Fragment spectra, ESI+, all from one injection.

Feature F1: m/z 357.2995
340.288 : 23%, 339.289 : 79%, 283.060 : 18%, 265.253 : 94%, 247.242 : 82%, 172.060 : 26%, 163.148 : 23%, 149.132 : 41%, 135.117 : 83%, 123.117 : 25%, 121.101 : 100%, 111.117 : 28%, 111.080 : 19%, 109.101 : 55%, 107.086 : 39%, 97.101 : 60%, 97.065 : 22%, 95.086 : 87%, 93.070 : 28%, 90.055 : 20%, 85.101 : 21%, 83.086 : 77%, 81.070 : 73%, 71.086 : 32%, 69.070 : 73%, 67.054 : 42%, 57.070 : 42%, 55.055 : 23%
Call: MG 18:1, C21H40O4, [M+H]+ (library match). Belongs to monoacylglycerol. Eluted at 6.9 min.
Peaks:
  m/z 339.289 C21H39O3+
  m/z 265.253 C18H33O+
  m/z 247.242 C18H31+
  m/z 163.148 C12H19+
  m/z 149.132 C11H17+
  m/z 135.117 C10H15+
  m/z 123.117 C9H15+
  m/z 121.101 C9H13+
  m/z 111.117 C8H15+
  m/z 111.080 C7H11O+
  m/z 109.101 C8H13+
  m/z 107.086 C8H11+
  m/z 97.101 C7H13+
  m/z 97.065 C6H9O+
  m/z 95.086 C7H11+
  m/z 93.070 C7H9+
  m/z 85.101 C6H13+
  m/z 83.086 C6H11+
  m/z 81.070 C6H9+
  m/z 71.086 C5H11+
  m/z 69.070 C5H9+
  m/z 67.054 C5H7+
  m/z 57.070 C4H9+
  m/z 55.055 C4H7+

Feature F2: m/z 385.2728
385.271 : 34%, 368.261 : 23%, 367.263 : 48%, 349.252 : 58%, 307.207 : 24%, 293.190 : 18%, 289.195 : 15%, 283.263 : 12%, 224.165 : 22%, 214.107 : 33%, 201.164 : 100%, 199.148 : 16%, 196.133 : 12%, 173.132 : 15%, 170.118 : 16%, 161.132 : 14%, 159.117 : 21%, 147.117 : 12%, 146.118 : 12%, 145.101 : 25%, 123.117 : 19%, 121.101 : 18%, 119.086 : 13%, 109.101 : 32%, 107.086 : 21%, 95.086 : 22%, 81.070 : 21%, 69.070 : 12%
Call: The ion is C25H37O3+. Eluted at 7.1 min.
Peaks:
  m/z 385.271 C25H37O3+ precursor
  m/z 367.263 C25H35O2+
  m/z 349.252 C25H33O+
  m/z 307.207 C22H27O+
  m/z 289.195 C22H25+
  m/z 201.164 C15H21+
  m/z 199.148 C15H19+
  m/z 173.132 C13H17+
  m/z 161.132 C12H17+
  m/z 159.117 C12H15+
  m/z 147.117 C11H15+
  m/z 145.101 C11H13+
  m/z 123.117 C9H15+
  m/z 121.101 C9H13+
  m/z 119.086 C9H11+
  m/z 109.101 C8H13+
  m/z 107.086 C8H11+
  m/z 95.086 C7H11+
  m/z 81.070 C6H9+
  m/z 69.070 C5H9+

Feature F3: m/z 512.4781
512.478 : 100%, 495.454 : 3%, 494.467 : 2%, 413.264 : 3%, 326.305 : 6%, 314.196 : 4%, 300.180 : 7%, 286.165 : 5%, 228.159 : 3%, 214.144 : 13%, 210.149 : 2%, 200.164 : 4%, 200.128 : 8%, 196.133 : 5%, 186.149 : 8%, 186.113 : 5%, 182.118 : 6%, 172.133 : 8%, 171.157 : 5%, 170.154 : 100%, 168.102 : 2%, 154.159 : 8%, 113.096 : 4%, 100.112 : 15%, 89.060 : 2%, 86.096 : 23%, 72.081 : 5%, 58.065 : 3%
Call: Level 4: C30H61N3O3 | [M+H]+. Eluted at 7.2 min.
Peaks:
  m/z 512.478 C30H62N3O3+ precursor
  m/z 326.305 C20H40NO2+
  m/z 214.144 C11H20NO3+
  m/z 200.164 C11H22NO2+
  m/z 200.128 C10H18NO3+
  m/z 196.133 C11H18NO2+
  m/z 186.149 C10H20NO2+
  m/z 186.113 C9H16NO3+
  m/z 182.118 C10H16NO2+
  m/z 172.133 C9H18NO2+
  m/z 170.154 C10H20NO+
  m/z 154.159 C10H20N+
  m/z 113.096 C7H13O+
  m/z 100.112 C6H14N+
  m/z 86.096 C5H12N+
  m/z 72.081 C4H10N+

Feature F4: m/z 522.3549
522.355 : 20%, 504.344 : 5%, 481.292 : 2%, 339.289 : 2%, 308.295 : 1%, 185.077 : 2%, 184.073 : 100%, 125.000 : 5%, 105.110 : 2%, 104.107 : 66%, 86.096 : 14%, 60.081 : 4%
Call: lysophosphatidylcholine; LPC 18:1; C26H52NO7P; [M+H]+. Eluted at 6.7 min.
Peaks:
  m/z 522.355 C26H53NO7P+ precursor
  m/z 504.344 C26H51NO6P+
  m/z 184.073 C5H15NO4P+
  m/z 125.000 C2H6O4P+
  m/z 104.107 C5H14NO+
  m/z 86.096 C5H12N+
  m/z 60.081 C3H10N+

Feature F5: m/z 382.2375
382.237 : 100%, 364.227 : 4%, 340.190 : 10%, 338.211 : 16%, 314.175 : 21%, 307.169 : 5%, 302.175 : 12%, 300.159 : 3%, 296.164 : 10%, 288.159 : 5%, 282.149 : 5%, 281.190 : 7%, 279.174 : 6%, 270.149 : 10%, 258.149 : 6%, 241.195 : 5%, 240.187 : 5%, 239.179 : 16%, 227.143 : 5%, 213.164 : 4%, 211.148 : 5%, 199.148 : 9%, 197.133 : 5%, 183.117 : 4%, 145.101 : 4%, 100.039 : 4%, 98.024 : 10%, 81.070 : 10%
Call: The ion is C24H32NO3+. Eluted at 7.3 min.
Peaks:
  m/z 382.237 C24H32NO3+ precursor
  m/z 364.227 C24H30NO2+
  m/z 340.190 C21H26NO3+
  m/z 338.211 C22H28NO2+
  m/z 314.175 C19H24NO3+
  m/z 307.169 C21H23O2+
  m/z 302.175 C18H24NO3+
  m/z 300.159 C18H22NO3+
  m/z 296.164 C19H22NO2+
  m/z 288.159 C17H22NO3+
  m/z 282.149 C18H20NO2+
  m/z 281.190 C20H25O+
  m/z 279.174 C20H23O+
  m/z 270.149 C17H20NO2+
  m/z 258.149 C16H20NO2+
  m/z 241.195 C18H25+
  m/z 240.187 C18H24+•
  m/z 239.179 C18H23+
  m/z 227.143 C16H19O+
  m/z 213.164 C16H21+
  m/z 211.148 C16H19+
  m/z 199.148 C15H19+
  m/z 197.133 C15H17+
  m/z 183.117 C14H15+
  m/z 145.101 C11H13+
  m/z 100.039 C4H6NO2+
  m/z 98.024 C4H4NO2+
  m/z 81.070 C6H9+
Chance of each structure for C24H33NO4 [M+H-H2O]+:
  Altersetin, CC=CC=CC1C=CC2CC(C)CCC2C1(C)C(O)=C1C(=O)NC(C(C)O)C1=O: 0.30
  not listed: 0.70

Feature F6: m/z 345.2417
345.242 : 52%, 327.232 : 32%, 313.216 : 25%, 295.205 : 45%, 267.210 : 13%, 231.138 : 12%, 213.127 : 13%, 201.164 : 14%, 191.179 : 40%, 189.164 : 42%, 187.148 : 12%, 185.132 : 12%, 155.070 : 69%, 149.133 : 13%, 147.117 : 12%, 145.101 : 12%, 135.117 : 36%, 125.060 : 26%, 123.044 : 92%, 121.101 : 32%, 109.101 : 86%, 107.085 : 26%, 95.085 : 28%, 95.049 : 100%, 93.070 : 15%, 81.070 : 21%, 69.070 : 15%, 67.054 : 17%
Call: The ion is C22H33O3+. Class: Prenol lipids. Possibly formed in the source. Eluted at 7.4 min.
Peaks:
  m/z 345.242 C22H33O3+ precursor
  m/z 327.232 C22H31O2+
  m/z 313.216 C21H29O2+
  m/z 295.205 C21H27O+
  m/z 267.210 C20H27+
  m/z 231.138 C15H19O2+
  m/z 213.127 C15H17O+
  m/z 201.164 C15H21+
  m/z 191.179 C14H23+
  m/z 189.164 C14H21+
  m/z 187.148 C14H19+
  m/z 185.132 C14H17+
  m/z 155.070 C8H11O3+
  m/z 149.133 C11H17+
  m/z 147.117 C11H15+
  m/z 145.101 C11H13+
  m/z 135.117 C10H15+
  m/z 125.060 C7H9O2+
  m/z 123.044 C7H7O2+
  m/z 121.101 C9H13+
  m/z 109.101 C8H13+
  m/z 107.085 C8H11+
  m/z 95.085 C7H11+
  m/z 95.049 C6H7O+
  m/z 93.070 C7H9+
  m/z 81.070 C6H9+
  m/z 69.070 C5H9+
  m/z 67.054 C5H7+

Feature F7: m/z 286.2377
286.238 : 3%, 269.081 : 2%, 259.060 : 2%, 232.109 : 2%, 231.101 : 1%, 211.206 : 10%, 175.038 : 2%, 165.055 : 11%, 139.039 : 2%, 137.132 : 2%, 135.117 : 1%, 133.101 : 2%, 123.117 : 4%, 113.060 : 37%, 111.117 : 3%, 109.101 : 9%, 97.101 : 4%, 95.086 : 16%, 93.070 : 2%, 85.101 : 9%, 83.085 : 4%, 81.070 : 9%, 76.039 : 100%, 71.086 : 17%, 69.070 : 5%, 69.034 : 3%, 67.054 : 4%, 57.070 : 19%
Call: Tentative: Gly-C14:0 (C16H31NO3, [M+H]+), CCCCCCCCCCCCCC(=O)NCC(=O)O, or a close isomer. Branching and double-bond position are not determined by this spectrum. Eluted at 6.7 min.
Peaks:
  m/z 286.238 C16H32NO3+ precursor
  m/z 137.132 C10H17+
  m/z 123.117 C9H15+
  m/z 111.117 C8H15+
  m/z 109.101 C8H13+
  m/z 97.101 C7H13+
  m/z 95.086 C7H11+
  m/z 93.070 C7H9+
  m/z 85.101 C6H13+
  m/z 83.085 C6H11+
  m/z 81.070 C6H9+
  m/z 76.039 C2H6NO2+
  m/z 71.086 C5H11+
  m/z 69.070 C5H9+
  m/z 67.054 C5H7+
  m/z 57.070 C4H9+

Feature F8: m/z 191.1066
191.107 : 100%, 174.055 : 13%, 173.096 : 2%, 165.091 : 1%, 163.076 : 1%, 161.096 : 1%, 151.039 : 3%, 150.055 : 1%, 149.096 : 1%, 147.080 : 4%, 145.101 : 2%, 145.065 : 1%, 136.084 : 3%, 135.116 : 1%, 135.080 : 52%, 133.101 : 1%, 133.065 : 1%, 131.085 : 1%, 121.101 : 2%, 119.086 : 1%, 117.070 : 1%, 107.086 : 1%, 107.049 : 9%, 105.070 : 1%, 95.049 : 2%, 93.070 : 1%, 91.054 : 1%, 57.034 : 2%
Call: The ion is C12H15O2+. Eluted at 6.7 min.
Peaks:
  m/z 191.107 C12H15O2+ precursor
  m/z 173.096 C12H13O+
  m/z 147.080 C10H11O+
  m/z 135.080 C9H11O+
  m/z 107.049 C7H7O+
  m/z 57.034 C3H5O+

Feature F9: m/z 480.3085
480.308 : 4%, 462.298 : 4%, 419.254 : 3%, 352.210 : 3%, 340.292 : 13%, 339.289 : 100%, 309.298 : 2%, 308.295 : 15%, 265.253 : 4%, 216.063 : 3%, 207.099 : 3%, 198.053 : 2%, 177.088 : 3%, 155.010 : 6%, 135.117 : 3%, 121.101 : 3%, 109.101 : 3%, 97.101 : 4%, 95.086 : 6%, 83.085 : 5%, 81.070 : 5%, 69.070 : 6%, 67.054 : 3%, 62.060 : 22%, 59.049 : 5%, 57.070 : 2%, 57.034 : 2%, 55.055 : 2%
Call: Lipid: LPE 18:1 (C23H46NO7P, [M+H]+). The chain is known only by its carbons and double bonds. Eluted at 6.6 min.
Peaks:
  m/z 480.308 C23H47NO7P+ precursor
  m/z 462.298 C23H45NO6P+
  m/z 339.289 C21H39O3+
  m/z 308.295 C20H38NO+
  m/z 265.253 C18H33O+
  m/z 155.010 C3H8O5P+
  m/z 97.101 C7H13+
  m/z 95.086 C7H11+
  m/z 83.085 C6H11+
  m/z 81.070 C6H9+
  m/z 69.070 C5H9+
  m/z 62.060 C2H8NO+
  m/z 59.049 C3H7O+

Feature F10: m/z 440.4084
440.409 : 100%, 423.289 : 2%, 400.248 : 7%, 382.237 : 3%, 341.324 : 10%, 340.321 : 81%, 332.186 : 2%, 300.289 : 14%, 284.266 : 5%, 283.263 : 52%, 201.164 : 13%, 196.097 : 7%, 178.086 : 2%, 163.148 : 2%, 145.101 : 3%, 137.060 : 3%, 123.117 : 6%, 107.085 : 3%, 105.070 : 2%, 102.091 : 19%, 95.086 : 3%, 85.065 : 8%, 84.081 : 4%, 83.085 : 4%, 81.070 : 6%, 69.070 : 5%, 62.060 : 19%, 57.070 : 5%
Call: Ion C27H54NO3+, likely [M+H]+ of C27H53NO3; structure open. Eluted at 7.3 min.
Peaks:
  m/z 440.409 C27H54NO3+ precursor
  m/z 340.321 C21H42NO2+
  m/z 300.289 C18H38NO2+
  m/z 283.263 C18H35O2+
  m/z 201.164 C15H21+
  m/z 123.117 C9H15+
  m/z 102.091 C5H12NO+
  m/z 85.065 C5H9O+
  m/z 84.081 C5H10N+
  m/z 83.085 C6H11+
  m/z 81.070 C6H9+
  m/z 69.070 C5H9+
  m/z 62.060 C2H8NO+
  m/z 57.070 C4H9+
Chance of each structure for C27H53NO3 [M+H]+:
  CCCCCCCCCCCCCCCC(=O)OCCN1C(C)(C)CC(O)CC1(C)C (in silico): 0.20
  not listed: 0.80

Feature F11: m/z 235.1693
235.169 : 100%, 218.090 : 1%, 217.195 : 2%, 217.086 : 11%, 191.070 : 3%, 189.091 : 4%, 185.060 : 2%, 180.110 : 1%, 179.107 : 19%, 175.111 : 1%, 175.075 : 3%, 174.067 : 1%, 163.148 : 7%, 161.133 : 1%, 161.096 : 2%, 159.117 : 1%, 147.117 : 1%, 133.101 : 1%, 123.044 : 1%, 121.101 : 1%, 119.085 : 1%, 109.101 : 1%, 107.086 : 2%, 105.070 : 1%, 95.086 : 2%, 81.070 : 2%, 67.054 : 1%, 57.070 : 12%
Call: Ion C15H23O2+, likely [M+H]+ of C15H22O2; structure open. Eluted at 6.8 min.
Peaks:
  m/z 235.169 C15H23O2+ precursor
  m/z 179.107 C11H15O2+
  m/z 175.111 C12H15O+
  m/z 163.148 C12H19+
  m/z 161.133 C12H17+
  m/z 161.096 C11H13O+
  m/z 159.117 C12H15+
  m/z 147.117 C11H15+
  m/z 123.044 C7H7O2+
  m/z 121.101 C9H13+
  m/z 119.085 C9H11+
  m/z 107.086 C8H11+
  m/z 95.086 C7H11+
  m/z 81.070 C6H9+
  m/z 67.054 C5H7+
  m/z 57.070 C4H9+
Chance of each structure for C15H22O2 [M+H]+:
  3,5-Ditert-butyl-4-hydroxybenzaldehyde, CC(C)(C)c1cc(C=O)cc(C(C)(C)C)c1O: 0.38
  3,5-Di-tert-butylsalicylaldehyde, CC(C)(C)c1cc(C=O)c(O)c(C(C)(C)C)c1: 0.19
  3,5-Di-tert-butylbenzoic acid, CC(C)(C)c1cc(C(=O)O)cc(C(C)(C)C)c1: 0.04
  not listed: 0.39

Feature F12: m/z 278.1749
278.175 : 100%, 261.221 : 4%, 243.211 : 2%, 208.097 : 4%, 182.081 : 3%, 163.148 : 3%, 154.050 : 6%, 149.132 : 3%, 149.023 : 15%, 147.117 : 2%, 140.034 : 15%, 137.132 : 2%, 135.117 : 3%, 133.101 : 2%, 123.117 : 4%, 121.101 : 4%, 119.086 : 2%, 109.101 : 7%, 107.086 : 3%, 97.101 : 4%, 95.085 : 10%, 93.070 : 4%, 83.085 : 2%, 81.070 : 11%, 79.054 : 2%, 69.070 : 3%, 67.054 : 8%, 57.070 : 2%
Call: Ion C16H24NO3+, likely [M+H]+ of C16H23NO3; structure open. Eluted at 7.2 min.
Peaks:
  m/z 278.175 C16H24NO3+ precursor
  m/z 208.097 C11H14NO3+
  m/z 182.081 C9H12NO3+
  m/z 163.148 C12H19+
  m/z 154.050 C7H8NO3+
  m/z 149.132 C11H17+
  m/z 149.023 C8H5O3+
  m/z 147.117 C11H15+
  m/z 140.034 C6H6NO3+
  m/z 137.132 C10H17+
  m/z 135.117 C10H15+
  m/z 133.101 C10H13+
  m/z 123.117 C9H15+
  m/z 121.101 C9H13+
  m/z 119.086 C9H11+
  m/z 109.101 C8H13+
  m/z 107.086 C8H11+
  m/z 97.101 C7H13+
  m/z 95.085 C7H11+
  m/z 93.070 C7H9+
  m/z 83.085 C6H11+
  m/z 81.070 C6H9+
  m/z 79.054 C6H7+
  m/z 69.070 C5H9+
  m/z 67.054 C5H7+
  m/z 57.070 C4H9+
Chance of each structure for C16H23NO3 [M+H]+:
  Cordypyridone B, C=CC1(C)CC(C)CC(C)C1c1c(O)ccn(O)c1=O: 0.18
  CC1CC(C)C2c3c(ccn(O)c3=O)OC(C)C2(C)C1: 0.08
  Asperpyridone A, COn1ccc2c(c1=O)C1C(C)CC(C)CC1C(C)O2: 0.04
  Hypocrellutin A, CC1CC(C)C2c3c(ccn(O)c3=O)OC(C)(C1)C2C: 0.04
  Methyl pyridoxatin, C=CC1CC(C)CC(C)C1c1c(O)ccn(OC)c1=O: 0.03
  not listed: 0.63

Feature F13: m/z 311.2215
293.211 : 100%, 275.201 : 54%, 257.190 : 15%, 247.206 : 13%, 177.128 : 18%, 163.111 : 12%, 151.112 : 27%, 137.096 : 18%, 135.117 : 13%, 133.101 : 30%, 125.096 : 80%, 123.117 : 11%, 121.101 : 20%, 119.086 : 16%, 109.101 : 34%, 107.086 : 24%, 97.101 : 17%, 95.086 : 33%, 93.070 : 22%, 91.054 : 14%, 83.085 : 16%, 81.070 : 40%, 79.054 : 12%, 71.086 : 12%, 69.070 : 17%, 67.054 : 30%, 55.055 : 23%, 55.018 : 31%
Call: The ion is C18H31O4+. Eluted at 6.6 min.
Peaks:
  m/z 293.211 C18H29O3+
  m/z 275.201 C18H27O2+
  m/z 257.190 C18H25O+
  m/z 247.206 C17H27O+
  m/z 177.128 C12H17O+
  m/z 163.111 C11H15O+
  m/z 151.112 C10H15O+
  m/z 137.096 C9H13O+
  m/z 135.117 C10H15+
  m/z 133.101 C10H13+
  m/z 125.096 C8H13O+
  m/z 123.117 C9H15+
  m/z 121.101 C9H13+
  m/z 119.086 C9H11+
  m/z 109.101 C8H13+
  m/z 107.086 C8H11+
  m/z 97.101 C7H13+
  m/z 95.086 C7H11+
  m/z 93.070 C7H9+
  m/z 91.054 C7H7+
  m/z 83.085 C6H11+
  m/z 81.070 C6H9+
  m/z 79.054 C6H7+
  m/z 71.086 C5H11+
  m/z 69.070 C5H9+
  m/z 67.054 C5H7+
  m/z 55.055 C4H7+
  m/z 55.018 C3H3O+

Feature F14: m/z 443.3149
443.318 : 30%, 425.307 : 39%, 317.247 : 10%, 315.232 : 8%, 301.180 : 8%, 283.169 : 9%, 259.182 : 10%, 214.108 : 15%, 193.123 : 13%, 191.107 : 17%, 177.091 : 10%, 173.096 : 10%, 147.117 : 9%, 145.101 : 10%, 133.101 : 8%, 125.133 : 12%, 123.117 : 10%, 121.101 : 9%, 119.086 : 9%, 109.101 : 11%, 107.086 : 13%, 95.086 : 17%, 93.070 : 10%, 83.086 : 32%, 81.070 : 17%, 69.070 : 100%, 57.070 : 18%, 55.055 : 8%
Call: The ion is C28H43O4+. Eluted at 7.2 min.
Peaks:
  m/z 443.318 C28H43O4+ precursor
  m/z 317.247 C21H33O2+
  m/z 315.232 C21H31O2+
  m/z 301.180 C19H25O3+
  m/z 283.169 C19H23O2+
  m/z 193.123 C12H17O2+
  m/z 191.107 C12H15O2+
  m/z 177.091 C11H13O2+
  m/z 173.096 C12H13O+
  m/z 147.117 C11H15+
  m/z 145.101 C11H13+
  m/z 133.101 C10H13+
  m/z 125.133 C9H17+
  m/z 123.117 C9H15+
  m/z 121.101 C9H13+
  m/z 119.086 C9H11+
  m/z 109.101 C8H13+
  m/z 107.086 C8H11+
  m/z 95.086 C7H11+
  m/z 93.070 C7H9+
  m/z 83.086 C6H11+
  m/z 81.070 C6H9+
  m/z 69.070 C5H9+
  m/z 57.070 C4H9+
  m/z 55.055 C4H7+

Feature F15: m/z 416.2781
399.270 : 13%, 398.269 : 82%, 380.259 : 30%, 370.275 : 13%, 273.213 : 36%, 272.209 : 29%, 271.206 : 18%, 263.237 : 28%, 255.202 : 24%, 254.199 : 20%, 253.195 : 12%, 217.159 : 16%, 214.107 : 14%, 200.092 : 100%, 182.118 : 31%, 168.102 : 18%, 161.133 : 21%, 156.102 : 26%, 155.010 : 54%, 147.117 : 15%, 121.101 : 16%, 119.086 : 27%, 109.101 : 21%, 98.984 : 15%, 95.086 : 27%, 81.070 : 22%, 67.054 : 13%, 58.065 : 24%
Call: Ion C25H38NO4+, likely [M+H]+ of C25H37NO4; structure open. Eluted at 6.7 min.
Peaks:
  m/z 398.269 C25H36NO3+
  m/z 380.259 C25H34NO2+
  m/z 370.275 C24H36NO2+
  m/z 271.206 C19H27O+
  m/z 263.237 C18H31O+
  m/z 253.195 C19H25+
  m/z 217.159 C15H21O+
  m/z 214.107 C10H16NO4+
  m/z 200.092 C9H14NO4+
  m/z 182.118 C10H16NO2+
  m/z 168.102 C9H14NO2+
  m/z 161.133 C12H17+
  m/z 156.102 C8H14NO2+
  m/z 147.117 C11H15+
  m/z 121.101 C9H13+
  m/z 119.086 C9H11+
  m/z 109.101 C8H13+
  m/z 95.086 C7H11+
  m/z 81.070 C6H9+
  m/z 67.054 C5H7+
  m/z 58.065 C3H8N+
Chance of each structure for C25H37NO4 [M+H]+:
  CC1CC(C)C2C(C=CC(C3(C)OC3C)C2C(=O)C2=C(O)C(C(C)C)N(C)C2=O)C1: 0.17
  not listed: 0.83

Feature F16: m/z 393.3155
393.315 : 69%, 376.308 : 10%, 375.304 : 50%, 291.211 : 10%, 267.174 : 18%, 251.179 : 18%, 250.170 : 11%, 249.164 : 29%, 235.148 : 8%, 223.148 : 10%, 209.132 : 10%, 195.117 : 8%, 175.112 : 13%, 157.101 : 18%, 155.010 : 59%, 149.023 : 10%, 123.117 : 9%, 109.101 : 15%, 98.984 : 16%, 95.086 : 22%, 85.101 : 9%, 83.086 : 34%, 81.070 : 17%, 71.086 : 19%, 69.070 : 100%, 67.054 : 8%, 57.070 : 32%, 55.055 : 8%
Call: The ion is C28H41O+. Eluted at 7.1 min.
Peaks:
  m/z 393.315 C28H41O+ precursor
  m/z 375.304 C28H39+
  m/z 291.211 C22H27+
  m/z 267.174 C19H23O+
  m/z 251.179 C19H23+
  m/z 249.164 C19H21+
  m/z 235.148 C18H19+
  m/z 223.148 C17H19+
  m/z 209.132 C16H17+
  m/z 195.117 C15H15+
  m/z 175.112 C12H15O+
  m/z 157.101 C12H13+
  m/z 123.117 C9H15+
  m/z 109.101 C8H13+
  m/z 95.086 C7H11+
  m/z 85.101 C6H13+
  m/z 83.086 C6H11+
  m/z 81.070 C6H9+
  m/z 71.086 C5H11+
  m/z 69.070 C5H9+
  m/z 67.054 C5H7+
  m/z 57.070 C4H9+
  m/z 55.055 C4H7+

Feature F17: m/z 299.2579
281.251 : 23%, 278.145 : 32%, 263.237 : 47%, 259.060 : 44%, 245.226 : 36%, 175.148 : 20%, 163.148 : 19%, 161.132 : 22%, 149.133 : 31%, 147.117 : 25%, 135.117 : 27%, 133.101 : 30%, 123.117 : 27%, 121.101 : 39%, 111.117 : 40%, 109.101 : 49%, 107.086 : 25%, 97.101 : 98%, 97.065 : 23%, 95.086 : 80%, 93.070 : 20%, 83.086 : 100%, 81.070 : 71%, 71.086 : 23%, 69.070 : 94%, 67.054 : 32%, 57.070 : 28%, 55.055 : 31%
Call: The ion is C18H35O3+. Eluted at 6.6 min.
Peaks:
  m/z 263.237 C18H31O+
  m/z 245.226 C18H29+
  m/z 163.148 C12H19+
  m/z 161.132 C12H17+
  m/z 149.133 C11H17+
  m/z 147.117 C11H15+
  m/z 135.117 C10H15+
  m/z 133.101 C10H13+
  m/z 123.117 C9H15+
  m/z 121.101 C9H13+
  m/z 111.117 C8H15+
  m/z 109.101 C8H13+
  m/z 107.086 C8H11+
  m/z 97.101 C7H13+
  m/z 97.065 C6H9O+
  m/z 95.086 C7H11+
  m/z 93.070 C7H9+
  m/z 83.086 C6H11+
  m/z 81.070 C6H9+
  m/z 71.086 C5H11+
  m/z 69.070 C5H9+
  m/z 67.054 C5H7+
  m/z 57.070 C4H9+
  m/z 55.055 C4H7+

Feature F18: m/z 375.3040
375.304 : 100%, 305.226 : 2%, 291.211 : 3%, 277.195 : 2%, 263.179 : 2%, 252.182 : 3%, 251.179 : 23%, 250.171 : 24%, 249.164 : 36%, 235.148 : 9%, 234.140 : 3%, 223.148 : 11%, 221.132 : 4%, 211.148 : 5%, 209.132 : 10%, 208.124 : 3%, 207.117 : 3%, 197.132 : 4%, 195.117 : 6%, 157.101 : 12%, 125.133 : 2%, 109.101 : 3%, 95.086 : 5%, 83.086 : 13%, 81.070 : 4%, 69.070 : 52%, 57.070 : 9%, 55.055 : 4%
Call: The ion is C28H39+. Eluted at 7.1 min.
Peaks:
  m/z 375.304 C28H39+ precursor
  m/z 305.226 C23H29+
  m/z 291.211 C22H27+
  m/z 277.195 C21H25+
  m/z 263.179 C20H23+
  m/z 251.179 C19H23+
  m/z 250.171 C19H22+•
  m/z 249.164 C19H21+
  m/z 235.148 C18H19+
  m/z 223.148 C17H19+
  m/z 221.132 C17H17+
  m/z 211.148 C16H19+
  m/z 209.132 C16H17+
  m/z 207.117 C16H15+
  m/z 197.132 C15H17+
  m/z 195.117 C15H15+
  m/z 157.101 C12H13+
  m/z 125.133 C9H17+
  m/z 109.101 C8H13+
  m/z 95.086 C7H11+
  m/z 83.086 C6H11+
  m/z 81.070 C6H9+
  m/z 69.070 C5H9+
  m/z 57.070 C4H9+
  m/z 55.055 C4H7+

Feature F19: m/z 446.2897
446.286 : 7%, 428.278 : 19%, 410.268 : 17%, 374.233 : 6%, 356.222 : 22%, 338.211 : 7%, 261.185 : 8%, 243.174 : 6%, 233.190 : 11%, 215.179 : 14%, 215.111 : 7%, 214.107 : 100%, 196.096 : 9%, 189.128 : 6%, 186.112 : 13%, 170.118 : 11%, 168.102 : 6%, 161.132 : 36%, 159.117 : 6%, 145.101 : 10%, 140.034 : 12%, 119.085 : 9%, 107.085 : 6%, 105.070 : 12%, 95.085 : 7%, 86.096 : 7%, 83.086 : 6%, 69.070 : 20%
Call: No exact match. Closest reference: a known compound, CCC(C)c1c(O)c(C(=O)C2C3C(C)CC(C)CC3C=CC2C2(C)OC2C)c(O)n1C ([M+H]+ 430.2952), shifted by +15.9949 (+O). Likely C26H39NO5, observed as [M+H]+. The scaffold is a hypothesis. Eluted at 7.4 min.
Peaks:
  m/z 446.286 C26H40NO5+ precursor
  m/z 428.278 C26H38NO4+
  m/z 410.268 C26H36NO3+
  m/z 374.233 C22H32NO4+
  m/z 356.222 C22H30NO3+
  m/z 261.185 C17H25O2+
  m/z 243.174 C17H23O+
  m/z 233.190 C16H25O+
  m/z 215.179 C16H23+
  m/z 214.107 C10H16NO4+
  m/z 196.096 C10H14NO3+
  m/z 189.128 C13H17O+
  m/z 186.112 C9H16NO3+
  m/z 170.118 C9H16NO2+
  m/z 168.102 C9H14NO2+
  m/z 161.132 C12H17+
  m/z 159.117 C12H15+
  m/z 145.101 C11H13+
  m/z 140.034 C6H6NO3+
  m/z 119.085 C9H11+
  m/z 107.085 C8H11+
  m/z 105.070 C8H9+
  m/z 95.085 C7H11+
  m/z 69.070 C5H9+

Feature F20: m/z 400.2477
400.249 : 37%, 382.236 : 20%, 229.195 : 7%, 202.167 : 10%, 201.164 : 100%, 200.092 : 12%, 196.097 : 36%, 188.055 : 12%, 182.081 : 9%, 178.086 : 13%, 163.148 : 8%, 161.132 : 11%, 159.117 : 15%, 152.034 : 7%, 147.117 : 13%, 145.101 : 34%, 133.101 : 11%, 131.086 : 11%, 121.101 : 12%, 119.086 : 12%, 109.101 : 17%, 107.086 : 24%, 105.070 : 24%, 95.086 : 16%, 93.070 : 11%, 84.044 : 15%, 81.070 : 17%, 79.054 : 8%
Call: Formula C24H33NO4, ion [M+H]+. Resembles Altersetin (CC=CC=CC1C=CC2CC(C)CCC2C1(C)C(O)=C1C(=O)C(C(C)O)N=C1O) but not peak for peak; possibly an isomer. Alternative with the same formula: CC=CC=CC1C=CC2CC(C)CCC2C1(C)C(=O)c1c(O)[nH]c(C(C)O)c1O. Eluted at 7.2 min.
Peaks:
  m/z 400.249 C24H34NO4+ precursor
  m/z 382.236 C24H32NO3+
  m/z 201.164 C15H21+
  m/z 196.097 C10H14NO3+
  m/z 182.081 C9H12NO3+
  m/z 178.086 C10H12NO2+
  m/z 163.148 C12H19+
  m/z 161.132 C12H17+
  m/z 159.117 C12H15+
  m/z 152.034 C7H6NO3+
  m/z 147.117 C11H15+
  m/z 145.101 C11H13+
  m/z 133.101 C10H13+
  m/z 131.086 C10H11+
  m/z 121.101 C9H13+
  m/z 119.086 C9H11+
  m/z 109.101 C8H13+
  m/z 107.086 C8H11+
  m/z 105.070 C8H9+
  m/z 95.086 C7H11+
  m/z 93.070 C7H9+
  m/z 84.044 C4H6NO+
  m/z 81.070 C6H9+
  m/z 79.054 C6H7+

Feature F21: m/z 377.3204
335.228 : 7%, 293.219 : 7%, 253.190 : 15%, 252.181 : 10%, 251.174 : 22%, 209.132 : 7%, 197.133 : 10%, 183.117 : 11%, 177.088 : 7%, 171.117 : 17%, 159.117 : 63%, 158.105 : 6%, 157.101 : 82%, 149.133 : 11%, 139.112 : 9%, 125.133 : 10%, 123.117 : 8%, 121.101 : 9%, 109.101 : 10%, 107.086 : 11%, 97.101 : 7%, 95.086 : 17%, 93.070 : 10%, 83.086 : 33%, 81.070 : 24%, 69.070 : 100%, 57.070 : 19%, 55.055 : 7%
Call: The ion is C28H41+. Eluted at 6.8 min.
Peaks:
  m/z 209.132 C16H17+
  m/z 197.133 C15H17+
  m/z 183.117 C14H15+
  m/z 171.117 C13H15+
  m/z 159.117 C12H15+
  m/z 157.101 C12H13+
  m/z 149.133 C11H17+
  m/z 125.133 C9H17+
  m/z 123.117 C9H15+
  m/z 121.101 C9H13+
  m/z 109.101 C8H13+
  m/z 107.086 C8H11+
  m/z 97.101 C7H13+
  m/z 95.086 C7H11+
  m/z 93.070 C7H9+
  m/z 83.086 C6H11+
  m/z 81.070 C6H9+
  m/z 69.070 C5H9+
  m/z 57.070 C4H9+
  m/z 55.055 C4H7+
Chance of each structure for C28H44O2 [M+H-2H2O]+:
  CC1=C(C=CC2=CCCC3(C)C2CCC3C(C)C=CC(C)C(C)C)CC(O)CC1O: 0.06
  CC(C)C(C)C=CC(C)C1CCC2C3=C(CCC21C)C1(C)CCC(O)CC1(O)C=C3 (in silico): 0.05
  not listed: 0.89

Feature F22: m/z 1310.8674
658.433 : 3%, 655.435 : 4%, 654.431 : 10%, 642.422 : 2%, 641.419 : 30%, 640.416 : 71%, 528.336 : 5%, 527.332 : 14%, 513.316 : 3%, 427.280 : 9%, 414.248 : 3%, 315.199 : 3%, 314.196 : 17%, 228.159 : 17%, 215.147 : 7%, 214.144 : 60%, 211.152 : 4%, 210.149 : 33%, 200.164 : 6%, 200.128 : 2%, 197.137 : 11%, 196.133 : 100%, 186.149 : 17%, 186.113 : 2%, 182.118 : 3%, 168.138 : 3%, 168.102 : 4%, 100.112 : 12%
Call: Not annotated. Eluted at 7.4 min.

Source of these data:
Species: Alternaria
Acquired on: Q Exactive
Method: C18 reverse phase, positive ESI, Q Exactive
Material: fungal culture extract
Time: 3 weeks
Extract: ethyl acetate
Project: Chemical and Genetic Fungal Diversity
